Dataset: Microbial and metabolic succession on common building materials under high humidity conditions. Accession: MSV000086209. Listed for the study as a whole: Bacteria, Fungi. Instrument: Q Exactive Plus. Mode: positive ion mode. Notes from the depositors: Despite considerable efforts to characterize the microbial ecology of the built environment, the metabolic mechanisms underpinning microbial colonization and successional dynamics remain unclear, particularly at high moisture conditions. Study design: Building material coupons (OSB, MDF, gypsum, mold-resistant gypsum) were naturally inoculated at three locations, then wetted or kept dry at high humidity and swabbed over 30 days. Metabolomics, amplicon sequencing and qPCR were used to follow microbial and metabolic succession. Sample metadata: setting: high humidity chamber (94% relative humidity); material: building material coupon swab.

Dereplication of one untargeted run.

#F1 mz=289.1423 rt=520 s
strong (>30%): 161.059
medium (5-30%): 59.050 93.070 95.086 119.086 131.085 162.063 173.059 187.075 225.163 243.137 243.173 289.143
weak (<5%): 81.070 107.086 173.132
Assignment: Ion formula C17H21O4+; adduct and structure open. Likely class: Prenol lipids. Estimated probability 1.00.
Peak assignments: 289.143 C17H21O4+ (precursor) | 243.137 C16H19O2+ | 187.075 C12H11O2+ | 173.059 C11H9O2+ | 161.059 C10H9O2+ | 131.085 C10H11+ | 119.086 C9H11+ | 107.086 C8H11+ | 95.086 C7H11+ | 93.070 C7H9+ | 81.070 C6H9+ | 59.050 C3H7O+

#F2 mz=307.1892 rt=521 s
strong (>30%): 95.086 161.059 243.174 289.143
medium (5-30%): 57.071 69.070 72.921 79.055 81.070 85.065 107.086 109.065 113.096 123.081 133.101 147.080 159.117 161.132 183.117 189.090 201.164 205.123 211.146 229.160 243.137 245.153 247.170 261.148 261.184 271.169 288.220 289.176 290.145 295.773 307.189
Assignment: Ion formula C18H27O4+; adduct and structure open. Estimated probability 1.00.
Peak assignments: 307.189 C18H27O4+ (precursor) | 271.169 C18H23O2+ | 261.184 C17H25O2+ | 261.148 C16H21O3+ | 247.170 C16H23O2+ | 245.153 C16H21O2+ | 243.174 C17H23O+ | 243.137 C16H19O2+ | 229.160 C16H21O+ | 205.123 C13H17O2+ | 201.164 C15H21+ | 189.090 C12H13O2+ | 161.132 C12H17+ | 161.059 C10H9O2+ | 159.117 C12H15+ | 147.080 C10H11O+ | 133.101 C10H13+ | 123.081 C8H11O+ | 113.096 C7H13O+ | 109.065 C7H9O+ | 107.086 C8H11+ | 95.086 C7H11+ | 85.065 C5H9O+ | 81.070 C6H9+ | 79.055 C6H7+ | 69.070 C5H9+ | 57.071 C4H9+

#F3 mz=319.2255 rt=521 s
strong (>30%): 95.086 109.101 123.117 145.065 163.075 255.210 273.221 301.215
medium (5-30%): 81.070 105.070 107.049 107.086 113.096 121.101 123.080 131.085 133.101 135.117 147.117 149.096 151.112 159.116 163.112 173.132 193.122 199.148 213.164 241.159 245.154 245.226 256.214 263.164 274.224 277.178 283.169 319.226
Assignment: Ion formula C20H31O3+; adduct and structure open. Estimated probability 1.00.
Peak assignments: 319.226 C20H31O3+ (precursor) | 301.215 C20H29O2+ | 277.178 C17H25O3+ | 273.221 C19H29O+ | 263.164 C16H23O3+ | 255.210 C19H27+ | 245.226 C18H29+ | 245.154 C16H21O2+ | 241.159 C17H21O+ | 213.164 C16H21+ | 199.148 C15H19+ | 193.122 C12H17O2+ | 173.132 C13H17+ | 163.112 C11H15O+ | 163.075 C10H11O2+ | 159.116 C12H15+ | 151.112 C10H15O+ | 149.096 C10H13O+ | 147.117 C11H15+ | 145.065 C10H9O+ | 135.117 C10H15+ | 133.101 C10H13+ | 131.085 C10H11+ | 123.117 C9H15+ | 123.080 C8H11O+ | 121.101 C9H13+ | 113.096 C7H13O+ | 109.101 C8H13+ | 107.086 C8H11+ | 107.049 C7H7O+ | 105.070 C8H9+ | 95.086 C7H11+ | 81.070 C6H9+

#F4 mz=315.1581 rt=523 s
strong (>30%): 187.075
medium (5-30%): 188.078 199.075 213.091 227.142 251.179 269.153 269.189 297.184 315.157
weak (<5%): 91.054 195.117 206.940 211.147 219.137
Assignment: C19H23O4+; most likely C19H22O4 as [M+H]+. No structure assigned. Estimated probability 0.91.
Chance of each structure for C19H22O4 [M+H]+: CC(=O)c1ccc2c(c1)C(=O)CC1C(C)(C(=O)O)CCCC21C: 0.43 | none of these: 0.57
Peak assignments: 315.157 C19H23O4+ (precursor) | 269.153 C18H21O2+ | 227.142 C16H19O+ | 213.091 C14H13O2+ | 199.075 C13H11O2+ | 187.075 C12H11O2+

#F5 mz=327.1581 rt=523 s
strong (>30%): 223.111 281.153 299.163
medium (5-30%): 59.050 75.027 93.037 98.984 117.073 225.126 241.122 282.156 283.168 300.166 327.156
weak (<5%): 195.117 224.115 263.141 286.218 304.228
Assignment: Ion formula C20H23O4+; adduct and structure open. Estimated probability 0.99.
Chance of each structure: CC12CCCC3(C)C1=C(OC2=O)C(=O)c1cc(C(C)(C)O)ccc13 as [M+H]+: 0.32 | Cc1cc(=O)c(C)c2c3c1CC1C4CC(C)C(CC2)(C(=O)O4)C31O as [M+H]+: 0.05 | Cc1c2c3c(cc(=O)c1C)CCC14C(=O)OC(CC1C)C(C2)C34O as [M+H]+: 0.05 | CC1(C(=O)O)CCCC2(C)C1=C(O)C(=O)c1cc(C(C)(C)O)ccc12 as [M+H-H2O]+: 0.04 | none of these: 0.54
Peak assignments: 327.156 C20H23O4+ (precursor) | 299.163 C19H23O3+ | 283.168 C19H23O2+ | 281.153 C19H21O2+ | 263.141 C19H19O+ | 241.122 C16H17O2+ | 225.126 C16H17O+ | 223.111 C16H15O+ | 195.117 C15H15+ | 59.050 C3H7O+

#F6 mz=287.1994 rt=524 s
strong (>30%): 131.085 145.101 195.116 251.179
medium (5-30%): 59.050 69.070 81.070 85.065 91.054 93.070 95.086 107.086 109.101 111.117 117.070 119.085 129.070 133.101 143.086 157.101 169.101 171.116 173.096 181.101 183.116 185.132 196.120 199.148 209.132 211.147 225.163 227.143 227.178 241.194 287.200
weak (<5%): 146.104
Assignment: Ion formula C19H27O2+; adduct and structure open. Estimated probability 0.99.
Peak assignments: 287.200 C19H27O2+ (precursor) | 251.179 C19H23+ | 241.194 C18H25+ | 227.178 C17H23+ | 227.143 C16H19O+ | 225.163 C17H21+ | 211.147 C16H19+ | 209.132 C16H17+ | 199.148 C15H19+ | 185.132 C14H17+ | 183.116 C14H15+ | 173.096 C12H13O+ | 171.116 C13H15+ | 169.101 C13H13+ | 157.101 C12H13+ | 145.101 C11H13+ | 143.086 C11H11+ | 133.101 C10H13+ | 131.085 C10H11+ | 129.070 C10H9+ | 119.085 C9H11+ | 117.070 C9H9+ | 111.117 C8H15+ | 109.101 C8H13+ | 107.086 C8H11+ | 95.086 C7H11+ | 93.070 C7H9+ | 91.054 C7H7+ | 85.065 C5H9O+ | 81.070 C6H9+ | 69.070 C5H9+ | 59.050 C3H7O+

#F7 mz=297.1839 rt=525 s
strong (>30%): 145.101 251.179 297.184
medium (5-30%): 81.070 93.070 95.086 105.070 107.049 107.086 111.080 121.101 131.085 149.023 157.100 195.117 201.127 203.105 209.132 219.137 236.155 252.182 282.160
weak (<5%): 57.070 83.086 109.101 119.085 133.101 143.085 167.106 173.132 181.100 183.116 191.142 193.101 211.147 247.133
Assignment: Ion formula C20H25O2+; adduct and structure open. Estimated probability 1.00.
Peak assignments: 297.184 C20H25O2+ (precursor) | 282.160 C19H22O2+• | 251.179 C19H23+ | 236.155 C18H20+• | 219.137 C14H19O2+ | 211.147 C16H19+ | 209.132 C16H17+ | 201.127 C14H17O+ | 195.117 C15H15+ | 193.101 C15H13+ | 191.142 C13H19O+ | 183.116 C14H15+ | 181.100 C14H13+ | 173.132 C13H17+ | 167.106 C10H15O2+ | 157.100 C12H13+ | 145.101 C11H13+ | 143.085 C11H11+ | 133.101 C10H13+ | 131.085 C10H11+ | 121.101 C9H13+ | 119.085 C9H11+ | 111.080 C7H11O+ | 109.101 C8H13+ | 107.086 C8H11+ | 107.049 C7H7O+ | 105.070 C8H9+ | 95.086 C7H11+ | 93.070 C7H9+ | 83.086 C6H11+ | 81.070 C6H9+ | 57.070 C4H9+

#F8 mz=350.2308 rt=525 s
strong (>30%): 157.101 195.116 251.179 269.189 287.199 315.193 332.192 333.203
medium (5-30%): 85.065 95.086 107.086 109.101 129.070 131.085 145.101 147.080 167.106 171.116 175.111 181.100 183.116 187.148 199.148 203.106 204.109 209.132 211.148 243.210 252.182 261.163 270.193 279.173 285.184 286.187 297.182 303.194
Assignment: C20H32NO4+; most likely C20H28O4 as [M+NH4]+. No structure assigned. Estimated probability 0.99.
Chance of each structure for C20H28O4 [M+NH4]+: CC(C)(O)c1ccc2c(c1)C(O)CC1C(C)(C(=O)O)CCCC21C: 0.18 | CC(C)(O)c1ccc2c(c1)CCC1C(C)(C(=O)O)CCC(O)C21C: 0.03 | none of these: 0.79
Peak assignments: 315.193 C20H27O3+ | 303.194 C19H27O3+ | 287.199 C19H27O2+ | 285.184 C19H25O2+ | 279.173 C20H23O+ | 269.189 C19H25O+ | 261.163 C20H21+ | 251.179 C19H23+ | 243.210 C18H27+ | 203.106 C13H15O2+ | 199.148 C15H19+ | 187.148 C14H19+ | 183.116 C14H15+ | 181.100 C14H13+ | 175.111 C12H15O+ | 171.116 C13H15+ | 167.106 C10H15O2+ | 157.101 C12H13+ | 147.080 C10H11O+ | 145.101 C11H13+ | 131.085 C10H11+ | 129.070 C10H9+ | 109.101 C8H13+ | 107.086 C8H11+ | 95.086 C7H11+ | 85.065 C5H9O+
